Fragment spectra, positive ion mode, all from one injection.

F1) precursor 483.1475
strong (>30%): 275.1255 293.1363 335.1467 [C18H23O6+] 379.1367 [C19H23O8+]
medium (5-30%): 126.9999 [C3H4NaO4+] 231.1357 [C13H20NaO2+] 291.1570 353.1570 397.1473 [C19H25O9+ loss of CH3NaO3] 483.1476 [C20H28NaO12+ precursor]
Annotation: Ion C20H28NaO12+, likely [M+Na]+ of C20H28O12; structure open. (p = 0.98). Elutes at 10.5 min.

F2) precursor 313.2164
strong (>30%): 131.0853 [C10H11+] 145.1012 [C11H13+] 157.1013 [C12H13+] 159.1168 [C12H15+] 171.1169 [C13H15+] 187.1484 [C14H19+] 197.1326 [C15H17+] 225.1643 253.1960
medium (5-30%): 199.1487
Annotation: Composition C21H29O2+; not identified further. (p = 1.00). Elutes at 10.5 min.

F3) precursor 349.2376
strong (>30%): 145.1006 [C11H13+] 159.1163 [C12H15+] 171.1165 [C13H15+] 187.1476 [C14H19+] 225.1633 253.1947 [C19H25+ loss of C2H8O4] 271.2056 [C19H27O+ loss of C2H6O3] 281.1898 [C20H25O+ loss of CH8O3]
medium (5-30%): 157.1008 [C12H13+] 313.2160 [C21H29O2+ loss of 2 H2O]
Annotation: Composition C21H33O4+; not identified further. (p = 1.00). Elutes at 10.5 min.

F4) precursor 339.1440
strong (>30%): 81.0696 [C6H9+] 109.0645 [C7H9O+] 121.0645 [C8H9O+] 135.0438 [C8H7O2+] 143.0853 [C11H11+] 157.1010 [C12H13+] 171.1166 [C13H15+] 175.1116 [C12H15O+] 189.1272 [C13H17O+] 199.1115 [C14H15O+]
Annotation: Level 4: C17H23O7+. Elutes at 10.5 min.

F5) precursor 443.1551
strong (>30%): 109.0644 [C7H9O+] 121.0645 [C8H9O+] 157.1009 [C12H13+] 171.1165 [C13H15+] 175.1115 [C12H15O+] 189.1271 [C13H17O+] 199.1115 [C14H15O+] 217.1220 [C14H17O2+] 235.1327 [C14H19O3+]
medium (5-30%): 135.0437 [C8H7O2+]
Annotation: Ion C20H27O11+; neutral C20H26O11, RDBE 8; structure open. Elutes at 10.5 min.

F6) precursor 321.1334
strong (>30%): 81.0694 [C6H9+] 109.0642 [C7H9O+] 121.0642 [C8H9O+] 135.0435 [C8H7O2+] 171.1165 [C13H15+] 199.1112 [C14H15O+]
medium (5-30%): 107.0851 [C8H11+] 143.0852 [C11H11+] 166.0774 [C13H10+•] 217.1221 [C14H17O2+]
Annotation: Ion C17H21O6+, likely [M+H]+ of C17H20O6; structure open. (p = 0.92). Elutes at 10.6 min.

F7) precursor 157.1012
strong (>30%): 142.0772 [C11H10+•]
medium (5-30%): 115.9644 125.9776 128.0618 129.0697 [C10H9+ loss of C2H4] 141.0695 [C11H9+ loss of CH4] 157.1014 [C12H13+ precursor]
weak (<5%): 92.9472 115.0540 [C9H7+ loss of C3H6]
Annotation: Composition C12H13+; not identified further. (p = 1.00). Elutes at 10.6 min.

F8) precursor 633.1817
strong (>30%): 107.0489 [C7H7O+] 153.0183 [C7H5O4+] 153.0547 [C8H9O3+]
medium (5-30%): 125.0596 [C7H9O2+] 135.0441 [C8H7O2+] 171.0654 [C8H11O4+] 193.0501 195.0292 297.0981 301.0722
Annotation: Ion C30H33O15+, likely [M+H]+ of C30H32O15; structure open. (p = 0.91). Elutes at 10.6 min.

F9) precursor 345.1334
strong (>30%): 221.0598 225.0910 [C15H13O2+] 253.0856 [C16H13O3+ loss of C3H8O3] 267.1012 [C17H15O3+ loss of C2H6O3] 285.1117 [C17H17O4+ loss of C2H4O2]
medium (5-30%): 84.0236 161.0594 [C10H9O2+] 193.0644 [C14H9O+] 238.0624 [C15H10O3+•] 252.0771 [C16H12O3+•]
Annotation: Composition C19H21O6+; not identified further. (p = 1.00). Elutes at 10.6 min.

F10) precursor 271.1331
strong (>30%): 173.0957 [C12H13O+ loss of C5H6O2] 201.1269 [C14H17O+ loss of C3H2O2] 215.1063 [C14H15O2+ loss of C3H4O] 229.1220 [C15H17O2+ loss of C2H2O]
medium (5-30%): 159.0799 [C11H11O+] 172.0876 [C12H12O+•] 185.0957 [C13H13O+ loss of C4H6O2] 233.1170 [C14H17O3+ loss of C3H2] 243.1376 [C16H19O2+ loss of CO] 271.1333 [C17H19O3+ precursor]
Annotation: Composition C17H19O3+; not identified further. (p = 0.99). Elutes at 10.7 min.

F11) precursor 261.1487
strong (>30%): 159.0800 [C11H11O+] 173.0958 [C12H13O+ loss of C4H8O2] 183.1167 [C14H15+ loss of C2H6O3] 186.1037 [C13H14O+•] 201.1272 [C14H17O+ loss of C2H4O2]
medium (5-30%): 145.1008 [C11H13+] 155.0852 [C12H11+] 168.0930 172.0880 [C12H12O+•] 233.1172
Annotation: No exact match. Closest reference: 3-(2,2-dimethyl(2H-3,4,5,6-tetrahydropyran-4-yl))-3-(4-methylphenyl)propanoic acid, Cc1ccc(C(CC(=O)O)C2CCOC(C)(C)C2)cc1 ([M+H-H2O]+ 259.1693), shifted by +1.9793 (+O -CH2). (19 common, 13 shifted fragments) That gives C16H21O3+. The formula is firmer than the structure. Elutes at 10.7 min.

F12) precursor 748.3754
strong (>30%): 257.2262 [C19H29+]
medium (5-30%): 85.0278 [C4H5O2+] 105.0176 [C3H5O4+] 109.0279 [C6H5O2+] 127.0384 [C6H7O3+] 145.0488 [C6H9O4+] 175.1477 [C13H19+] 231.0497 [C9H11O7+] 275.2372 321.2414 [C20H33O3+]
Annotation: Ion C35H58NO16+, likely [M+NH4]+ of C35H54O16; structure open. (p = 0.97). Elutes at 10.7 min.

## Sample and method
Source: Sorghum bicolor
MS platform: Orbitrap Fusion
Strain: accession PI29
Material: root
Method: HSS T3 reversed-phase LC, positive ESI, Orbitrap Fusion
Dataset: Sorghum Root Metabolomics
Accession: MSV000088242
